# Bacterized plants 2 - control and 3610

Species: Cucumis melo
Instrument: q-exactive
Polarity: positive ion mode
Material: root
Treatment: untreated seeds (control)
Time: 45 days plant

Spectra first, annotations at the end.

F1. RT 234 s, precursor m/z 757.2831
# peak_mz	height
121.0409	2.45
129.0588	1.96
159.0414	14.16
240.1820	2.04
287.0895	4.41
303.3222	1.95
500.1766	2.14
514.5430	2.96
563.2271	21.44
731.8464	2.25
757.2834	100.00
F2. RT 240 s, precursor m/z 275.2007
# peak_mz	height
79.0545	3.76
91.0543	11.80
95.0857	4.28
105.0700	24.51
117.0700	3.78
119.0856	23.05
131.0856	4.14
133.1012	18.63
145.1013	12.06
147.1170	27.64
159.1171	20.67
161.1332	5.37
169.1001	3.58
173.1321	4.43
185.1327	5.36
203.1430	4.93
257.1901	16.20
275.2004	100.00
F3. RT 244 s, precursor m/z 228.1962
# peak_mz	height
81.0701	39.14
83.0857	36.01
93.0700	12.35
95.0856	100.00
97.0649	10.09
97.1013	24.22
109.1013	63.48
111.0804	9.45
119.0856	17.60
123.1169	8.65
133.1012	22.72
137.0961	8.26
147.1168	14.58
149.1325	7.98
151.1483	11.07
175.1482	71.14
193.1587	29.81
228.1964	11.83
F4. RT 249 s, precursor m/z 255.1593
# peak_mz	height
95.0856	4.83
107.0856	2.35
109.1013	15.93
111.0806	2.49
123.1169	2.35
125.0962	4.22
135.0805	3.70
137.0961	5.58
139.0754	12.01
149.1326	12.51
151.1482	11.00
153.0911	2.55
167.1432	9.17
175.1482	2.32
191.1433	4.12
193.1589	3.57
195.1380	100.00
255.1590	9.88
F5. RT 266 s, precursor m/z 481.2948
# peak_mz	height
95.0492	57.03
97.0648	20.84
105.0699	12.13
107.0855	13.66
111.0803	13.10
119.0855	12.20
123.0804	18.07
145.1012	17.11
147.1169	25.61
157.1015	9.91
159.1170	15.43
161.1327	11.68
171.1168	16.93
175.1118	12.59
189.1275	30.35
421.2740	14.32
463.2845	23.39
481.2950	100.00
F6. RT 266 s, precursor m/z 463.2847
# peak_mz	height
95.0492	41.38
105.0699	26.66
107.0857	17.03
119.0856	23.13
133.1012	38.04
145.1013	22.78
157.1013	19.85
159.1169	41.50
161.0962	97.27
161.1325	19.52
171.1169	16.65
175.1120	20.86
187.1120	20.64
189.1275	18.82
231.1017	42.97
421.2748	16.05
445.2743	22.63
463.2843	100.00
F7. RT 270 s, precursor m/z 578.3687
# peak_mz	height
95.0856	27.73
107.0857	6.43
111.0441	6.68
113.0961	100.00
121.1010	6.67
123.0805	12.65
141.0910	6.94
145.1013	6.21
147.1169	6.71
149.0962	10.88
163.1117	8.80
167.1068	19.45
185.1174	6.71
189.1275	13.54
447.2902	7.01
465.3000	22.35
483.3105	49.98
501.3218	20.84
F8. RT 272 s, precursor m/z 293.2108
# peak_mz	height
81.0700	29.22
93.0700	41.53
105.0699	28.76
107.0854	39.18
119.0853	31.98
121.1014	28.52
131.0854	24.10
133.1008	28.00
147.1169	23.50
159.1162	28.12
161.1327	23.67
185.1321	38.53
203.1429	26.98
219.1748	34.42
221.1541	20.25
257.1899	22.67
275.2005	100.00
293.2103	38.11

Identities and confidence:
F1 (757.2831): Not annotated.
F2 (275.2007): Composition C18H27O2+; not identified further. Likely class: Fatty Acyls.
Peaks:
79.0545: C6H7+
91.0543: C7H7+
95.0857: C7H11+
105.0700: C8H9+
117.0700: C9H9+
119.0856: C9H11+
131.0856: C10H11+
133.1012: C10H13+
145.1013: C11H13+
147.1170: C11H15+
159.1171: C12H15+
161.1332: C12H17+
173.1321: C13H17+
185.1327: C14H17+
203.1430: C14H19O+
257.1901: C18H25O+
275.2004: precursor
F3 (228.1962): Composition C13H26NO2+; not identified further. Likely class: Fatty Acyls.
Peaks:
81.0701: C6H9+
83.0857: C6H11+
93.0700: C7H9+
95.0856: C7H11+
97.0649: C6H9O+
97.1013: C7H13+
109.1013: C8H13+
111.0804: C7H11O+
119.0856: C9H11+
123.1169: C9H15+
133.1012: C10H13+
147.1168: C11H15+
149.1325: C11H17+
151.1483: C11H19+
175.1482: C13H19+
193.1587: C13H21O+
228.1964: precursor
F4 (255.1593): Composition C14H23O4+; not identified further.
Peaks:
95.0856: C7H11+
109.1013: C8H13+
125.0962: C8H13O+
137.0961: C9H13O+
139.0754: C8H11O2+
149.1326: C11H17+
151.1482: C11H19+
167.1432: C11H19O+
191.1433: C13H19O+
195.1380: C12H19O2+
255.1590: precursor
F5 (481.2948): Composition C30H41O5+; not identified further. Likely class: Steroids and steroid derivatives.
Peaks:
95.0492: C6H7O+
97.0648: C6H9O+
105.0699: C8H9+
107.0855: C8H11+
111.0803: C7H11O+
119.0855: C9H11+
123.0804: C8H11O+
145.1012: C11H13+
147.1169: C11H15+
157.1015: C12H13+
159.1170: C12H15+
161.1327: C12H17+
171.1168: C13H15+
175.1118: C12H15O+
189.1275: C13H17O+
421.2740: C28H37O3+
463.2845: C30H39O4+
481.2950: precursor
F6 (463.2847): Composition C30H39O4+; not identified further.
Peaks:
95.0492: C6H7O+
105.0699: C8H9+
107.0857: C8H11+
119.0856: C9H11+
133.1012: C10H13+
145.1013: C11H13+
157.1013: C12H13+
159.1169: C12H15+
161.0962: C11H13O+
161.1325: C12H17+
171.1169: C13H15+
175.1120: C12H15O+
187.1120: C13H15O+
189.1275: C13H17O+
231.1017: C14H15O3+
421.2748: C28H37O3+
445.2743: C30H37O3+
463.2843: precursor
F7 (578.3687): Level 2: Dihydrocucurbitacin b | C32H48O8 | [M+NH4]+ | CC(=O)OC(C)(C)CCC(=O)C(C)(O)C1C(O)CC2(C)C3CC=C4C(CC(O)C(=O)C4(C)C)C3(C)C(=O)CC12C.
Peaks:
95.0856: C7H11+
107.0857: C8H11+
111.0441: C6H7O2+
113.0961: C7H13O+
121.1010: C9H13+
123.0805: C8H11O+
141.0910: C8H13O2+
145.1013: C11H13+
147.1169: C11H15+
149.0962: C10H13O+
163.1117: C11H15O+
167.1068: C10H15O2+
185.1174: C10H17O3+
189.1275: C13H17O+
447.2902: C30H39O3+
465.3000: C30H41O4+
483.3105: C30H43O5+
501.3218: C30H45O6+
F8 (293.2108): Composition C18H29O3+; not identified further.
Peaks:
81.0700: C6H9+
93.0700: C7H9+
105.0699: C8H9+
107.0854: C8H11+
119.0853: C9H11+
121.1014: C9H13+
131.0854: C10H11+
133.1008: C10H13+
147.1169: C11H15+
159.1162: C12H15+
161.1327: C12H17+
203.1429: C14H19O+
219.1748: C15H23O+
221.1541: C14H21O2+
257.1899: C18H25O+
275.2005: C18H27O2+
293.2103: precursor
